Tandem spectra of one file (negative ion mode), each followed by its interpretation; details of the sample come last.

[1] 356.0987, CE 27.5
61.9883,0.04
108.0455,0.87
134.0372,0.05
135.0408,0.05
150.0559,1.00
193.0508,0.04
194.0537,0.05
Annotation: Fragments: 193.0508 C10H9O4-, 150.0559 C8H8NO2-, 108.0455 C6H6NO-. C15H18NO9-; most likely C15H19NO9 as [M-H]-. No structure assigned. (p = 0.99).

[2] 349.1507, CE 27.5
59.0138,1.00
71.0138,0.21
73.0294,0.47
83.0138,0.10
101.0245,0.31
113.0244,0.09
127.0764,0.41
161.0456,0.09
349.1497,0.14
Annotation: Level 4: C15H25O9-.

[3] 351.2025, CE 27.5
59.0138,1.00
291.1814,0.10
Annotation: Composition C16H31O8-; not identified further. (p = 0.99).

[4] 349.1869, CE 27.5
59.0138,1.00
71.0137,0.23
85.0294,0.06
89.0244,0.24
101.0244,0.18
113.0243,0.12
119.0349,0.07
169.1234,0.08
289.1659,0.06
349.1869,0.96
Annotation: Peaks explained: 89.0244 C3H5O3-, 71.0137 C3H3O2-, 59.0138 C2H3O2-. Composition C16H29O8-; not identified further. (p = 1.00).

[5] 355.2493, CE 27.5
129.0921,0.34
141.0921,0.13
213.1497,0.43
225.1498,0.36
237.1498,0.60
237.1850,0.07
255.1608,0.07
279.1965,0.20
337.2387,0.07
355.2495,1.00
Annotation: C20H35O5-; most likely C20H36O5 as [M-H]-. No structure assigned. (p = 0.95).

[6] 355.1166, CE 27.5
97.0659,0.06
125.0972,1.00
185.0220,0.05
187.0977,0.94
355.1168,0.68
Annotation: C13H24O9P-; most likely C13H25O9P as [M-H]-. No structure assigned. (p = 0.91).
Candidates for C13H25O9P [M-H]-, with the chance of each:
- COP(=O)(O)OCC(O)COC(=O)CCCCCCCC(=O)O (in silico) (0.07)
- COP(=O)(O)OCC(CO)OC(=O)CCCCCCCC(=O)O (in silico) (0.03)
- something else (0.90)

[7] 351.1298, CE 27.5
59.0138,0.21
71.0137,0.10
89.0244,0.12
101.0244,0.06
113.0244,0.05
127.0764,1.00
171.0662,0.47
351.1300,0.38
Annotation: Peaks explained: 171.0662 C8H11O4-, 127.0764 C7H11O2-, 101.0244 C4H5O3-, 89.0244 C3H5O3-, 71.0137 C3H3O2-, 59.0138 C2H3O2-. Composition C14H23O10-; not identified further. (p = 1.00).

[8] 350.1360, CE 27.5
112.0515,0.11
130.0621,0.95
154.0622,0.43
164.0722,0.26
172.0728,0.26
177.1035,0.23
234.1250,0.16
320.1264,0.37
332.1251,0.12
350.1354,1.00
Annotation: C16H20N3O6-; most likely C16H21N3O6 as [M-H]-. No structure assigned. (p = 1.00).
Candidates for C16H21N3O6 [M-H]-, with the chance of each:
- CC(=O)NC(CO)C(=O)NCC(=O)NC(Cc1ccccc1)C(=O)O (in silico) (0.14)
- CC(=O)NCC(=O)NC(CO)C(=O)NC(Cc1ccccc1)C(=O)O (in silico) (0.10)
- something else (0.76)

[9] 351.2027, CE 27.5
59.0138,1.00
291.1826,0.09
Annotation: Composition C16H31O8-; not identified further. (p = 1.00).

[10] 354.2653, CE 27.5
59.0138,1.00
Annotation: Composition C20H36NO4-; not identified further. (p = 0.98).

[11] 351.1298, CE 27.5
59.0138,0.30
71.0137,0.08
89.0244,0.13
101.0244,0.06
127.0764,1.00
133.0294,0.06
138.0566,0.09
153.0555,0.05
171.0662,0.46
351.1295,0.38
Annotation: Composition C14H23O10-; not identified further. (p = 1.00).

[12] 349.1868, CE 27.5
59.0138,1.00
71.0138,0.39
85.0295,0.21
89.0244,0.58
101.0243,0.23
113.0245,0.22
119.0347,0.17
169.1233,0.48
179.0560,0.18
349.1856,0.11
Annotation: Composition C16H29O8-; not identified further. (p = 1.00).

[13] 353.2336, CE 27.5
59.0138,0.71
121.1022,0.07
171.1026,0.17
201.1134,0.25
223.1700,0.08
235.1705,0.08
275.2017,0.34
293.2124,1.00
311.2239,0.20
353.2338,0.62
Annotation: Main product ions: 293.2124 C18H29O3-, 275.2017 C18H27O2-, 201.1134 C10H17O4-, 59.0138 C2H3O2-. Composition C20H33O5-; not identified further. (p = 1.00).

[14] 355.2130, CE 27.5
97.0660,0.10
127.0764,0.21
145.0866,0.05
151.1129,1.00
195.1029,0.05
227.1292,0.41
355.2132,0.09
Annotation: Ion formula probably C19H31O6-. (p = 0.73).

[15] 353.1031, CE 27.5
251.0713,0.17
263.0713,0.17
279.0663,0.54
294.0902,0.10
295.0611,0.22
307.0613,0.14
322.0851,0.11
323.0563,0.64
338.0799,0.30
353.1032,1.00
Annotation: Composition C20H17O6-; not identified further. (p = 1.00).

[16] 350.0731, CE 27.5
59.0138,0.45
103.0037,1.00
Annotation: Formula only (level 4): C12H17NO11, [M-H]-.

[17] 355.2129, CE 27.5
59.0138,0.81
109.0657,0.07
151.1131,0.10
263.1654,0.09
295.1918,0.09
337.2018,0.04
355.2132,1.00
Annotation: Composition C19H31O6-; not identified further. (p = 1.00).

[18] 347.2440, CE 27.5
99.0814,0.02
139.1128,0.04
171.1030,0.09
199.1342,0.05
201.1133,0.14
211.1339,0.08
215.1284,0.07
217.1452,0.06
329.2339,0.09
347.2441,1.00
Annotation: Peaks explained: 201.1133 C10H17O4-, 171.1030 C9H15O3-. C18H35O6-; most likely C18H36O6 as [M-H]-. No structure assigned. (p = 0.99).
Candidates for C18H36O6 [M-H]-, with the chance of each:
- 9,10,12,13-Tetrahydroxyoctadecanoic acid, CCCCCC(O)C(O)CC(O)C(O)CCCCCCCC(=O)O (0.50)
- something else (0.50)

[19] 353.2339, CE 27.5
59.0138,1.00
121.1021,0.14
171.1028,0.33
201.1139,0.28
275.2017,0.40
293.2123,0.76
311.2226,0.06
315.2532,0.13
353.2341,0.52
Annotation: Composition C20H33O5-; not identified further. (p = 1.00).

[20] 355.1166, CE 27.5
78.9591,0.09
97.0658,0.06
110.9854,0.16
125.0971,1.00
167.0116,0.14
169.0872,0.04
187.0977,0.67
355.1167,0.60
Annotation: C13H24O9P-; most likely C13H25O9P as [M-H]-. No structure assigned. Class: Glycerophospholipids. (p = 0.92).
Candidates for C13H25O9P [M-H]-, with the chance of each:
- COP(=O)(O)OCC(O)COC(=O)CCCCCCCC(=O)O (in silico) (0.07)
- COP(=O)(O)OCC(CO)OC(=O)CCCCCCCC(=O)O (in silico) (0.03)
- something else (0.90)

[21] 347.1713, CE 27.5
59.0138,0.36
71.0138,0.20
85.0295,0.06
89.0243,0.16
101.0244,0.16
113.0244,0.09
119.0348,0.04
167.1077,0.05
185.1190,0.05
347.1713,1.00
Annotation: Composition C16H27O8-; not identified further. (p = 1.00).

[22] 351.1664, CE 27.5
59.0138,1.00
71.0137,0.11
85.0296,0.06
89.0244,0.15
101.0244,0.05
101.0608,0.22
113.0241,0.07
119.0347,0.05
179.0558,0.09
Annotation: Composition C15H27O9-; not identified further. (p = 1.00).

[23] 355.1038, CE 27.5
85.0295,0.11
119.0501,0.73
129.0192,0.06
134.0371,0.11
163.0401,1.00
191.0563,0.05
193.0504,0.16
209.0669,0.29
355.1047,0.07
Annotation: Peaks explained: 163.0401 C9H7O3-, 119.0501 C8H7O-. C16H19O9-; most likely C16H20O9 as [M-H]-. No structure assigned. (p = 0.98).

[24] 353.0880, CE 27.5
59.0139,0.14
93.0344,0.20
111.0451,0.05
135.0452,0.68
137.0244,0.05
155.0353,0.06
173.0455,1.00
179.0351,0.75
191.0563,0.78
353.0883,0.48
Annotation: Neutral formula C16H18O9 ([M-H]-); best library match Cryptochlorogenic acid, SMILES O=C(C=Cc1ccc(O)c(O)c1)OC1C(O)CC(O)(C(=O)O)CC1O.

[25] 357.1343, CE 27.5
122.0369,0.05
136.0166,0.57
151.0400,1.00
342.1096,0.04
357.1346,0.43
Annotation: [M-H]-, C20H22O6, COc1cc(C2OCC3C(c4ccc(O)c(OC)c4)OCC23)ccc1O, pinoresinol [level 2].

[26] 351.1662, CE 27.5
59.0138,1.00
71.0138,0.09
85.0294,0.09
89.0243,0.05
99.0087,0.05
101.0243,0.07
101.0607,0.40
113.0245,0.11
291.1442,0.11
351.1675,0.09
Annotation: Ion formula probably C15H27O9-. (p = 0.78).

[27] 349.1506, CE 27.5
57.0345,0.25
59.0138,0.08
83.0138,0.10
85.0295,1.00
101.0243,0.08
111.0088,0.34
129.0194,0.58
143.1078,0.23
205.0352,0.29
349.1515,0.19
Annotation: Composition C15H25O9-; not identified further. (p = 0.99).

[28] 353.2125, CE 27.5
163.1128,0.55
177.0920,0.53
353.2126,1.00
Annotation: Fragments: 177.0920 C11H13O2-, 163.1128 C11H15O-. C23H29O3-; most likely C23H30O3 as [M-H]-. No structure assigned. Class: Benzene and substituted derivatives. (p = 1.00).
Candidates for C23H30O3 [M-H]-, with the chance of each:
- Cc1cc(Cc2cc(C)cc(C(C)(C)C=O)c2O)c(O)c(C(C)(C)C)c1 (in silico) (0.10)
- Cc1cc(C(C)(C)C)cc(Cc2cc(C(C)(C)C)cc(C=O)c2O)c1O (0.09)
- Cc1cc(Cc2cc(C=O)cc(C(C)(C)C)c2O)c(O)c(C(C)(C)C)c1 (in silico) (0.04)
- bis(3-tert-butyl-2-hydroxy-5-methylphenyl)methanone, Cc1cc(C(=O)c2cc(C)cc(C(C)(C)C)c2O)c(O)c(C(C)(C)C)c1 (0.03)
- something else (0.74)

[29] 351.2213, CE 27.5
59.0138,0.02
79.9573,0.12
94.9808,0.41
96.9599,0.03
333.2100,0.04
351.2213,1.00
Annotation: C17H35O5S-; most likely C17H36O5S as [M-H]-. No structure assigned. (p = 0.97).
Candidates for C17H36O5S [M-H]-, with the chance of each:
- CCCCCCCCCCCCCCOCC(O)CS(=O)(=O)O (in silico) (0.08)
- CCCCCCCCCCCCCCC(O)C(O)CS(=O)(=O)O (in silico) (0.07)
- something else (0.85)

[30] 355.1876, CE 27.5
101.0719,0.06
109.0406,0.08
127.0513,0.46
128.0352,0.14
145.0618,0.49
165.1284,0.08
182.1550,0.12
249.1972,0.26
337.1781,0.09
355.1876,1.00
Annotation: Peaks explained: 145.0618 C5H9N2O3-, 127.0513 C5H7N2O2-. C17H27N2O6-; most likely C17H28N2O6 as [M-H]-. No structure assigned. (p = 0.99).

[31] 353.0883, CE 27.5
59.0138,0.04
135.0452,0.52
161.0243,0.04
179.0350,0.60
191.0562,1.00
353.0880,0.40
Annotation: Neutral formula C16H18O9 ([M-H]-); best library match Chlorogenic Acid, SMILES OC1(C(=O)O)CC(O)C(O)C(OC(=O)C=Cc2ccc(O)c(O)c2)C1. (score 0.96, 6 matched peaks).

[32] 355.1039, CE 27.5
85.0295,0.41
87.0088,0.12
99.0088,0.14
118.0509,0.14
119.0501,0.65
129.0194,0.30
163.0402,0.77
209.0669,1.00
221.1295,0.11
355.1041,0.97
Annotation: C16H19O9-; most likely C16H20O9 as [M-H]-. No structure assigned. (p = 0.99).

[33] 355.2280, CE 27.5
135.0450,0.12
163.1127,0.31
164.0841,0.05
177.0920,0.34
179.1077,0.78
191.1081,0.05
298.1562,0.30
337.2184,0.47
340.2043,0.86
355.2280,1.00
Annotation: C23H31O3-; most likely C23H32O3 as [M-H]-. No structure assigned. (p = 0.97).

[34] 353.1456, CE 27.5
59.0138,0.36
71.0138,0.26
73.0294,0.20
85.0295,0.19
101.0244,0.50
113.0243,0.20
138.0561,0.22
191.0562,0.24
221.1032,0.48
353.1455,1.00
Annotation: Main product ions: 221.1032 C9H17O6-, 191.0562 C7H11O6-, 101.0244 C4H5O3-, 73.0294 C3H5O2-, 71.0138 C3H3O2-, 59.0138 C2H3O2-. C14H25O10-; most likely C14H26O10 as [M-H]-. No structure assigned. Class: Organooxygen compounds. (p = 0.97).
Candidates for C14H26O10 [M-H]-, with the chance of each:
- CCCOC1OC(CO)C(O)C(O)C1OC1OCC(O)C(O)C1O (0.46)
- CC(C)OC1OC(COC2OCC(O)(CO)C2O)C(O)C(O)C1O (0.15)
- something else (0.39)

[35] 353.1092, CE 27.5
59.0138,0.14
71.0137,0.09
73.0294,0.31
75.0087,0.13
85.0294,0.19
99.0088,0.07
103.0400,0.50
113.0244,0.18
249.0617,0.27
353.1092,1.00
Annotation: Composition C13H21O11-; not identified further. (p = 1.00).

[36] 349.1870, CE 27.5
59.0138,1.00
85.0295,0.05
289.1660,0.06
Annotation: Main product ions: 289.1660 C14H25O6-, 85.0295 C4H5O2-, 59.0138 C2H3O2-. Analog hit: 2-(hydroxymethyl)-6-[[(1R,4S)-2,2,4-trimethyl-3-oxabicyclo[2.2.2]octan-5-yl]oxy]oxane-3,4,5-triol | CC1(C)OC2(C)CCC1CC2OC1OC(CO)C(O)C(O)C1O | [M+CH3COO]- | delta -42.0106 | -C2H2O. Ion C16H29O8-, neutral C14H26O6.

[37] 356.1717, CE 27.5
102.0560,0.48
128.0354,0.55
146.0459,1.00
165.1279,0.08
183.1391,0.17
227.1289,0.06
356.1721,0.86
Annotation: Fragment formulas: 227.1289 C12H19O4-, 183.1391 C11H19O2-, 165.1279 C11H17O-, 146.0459 C5H8NO4-, 128.0354 C5H6NO3-, 102.0560 C4H8NO2-. C17H26NO7-; most likely C17H27NO7 as [M-H]-. No structure assigned. (p = 0.98).

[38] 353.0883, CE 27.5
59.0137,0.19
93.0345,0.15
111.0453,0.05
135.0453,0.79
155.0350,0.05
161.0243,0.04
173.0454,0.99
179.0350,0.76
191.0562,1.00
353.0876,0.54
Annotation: Fragment formulas: 191.0562 C7H11O6-, 173.0454 C7H9O5-, 135.0453 C8H7O2-. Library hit: Cryptochlorogenic acid; C16H18O9; [M-H]-; O=C(C=Cc1ccc(O)c(O)c1)OC1C(O)CC(O)(C(=O)O)CC1O.

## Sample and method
Study organism: Astragalus membranaceus
Acquired on: Q Exactive
Data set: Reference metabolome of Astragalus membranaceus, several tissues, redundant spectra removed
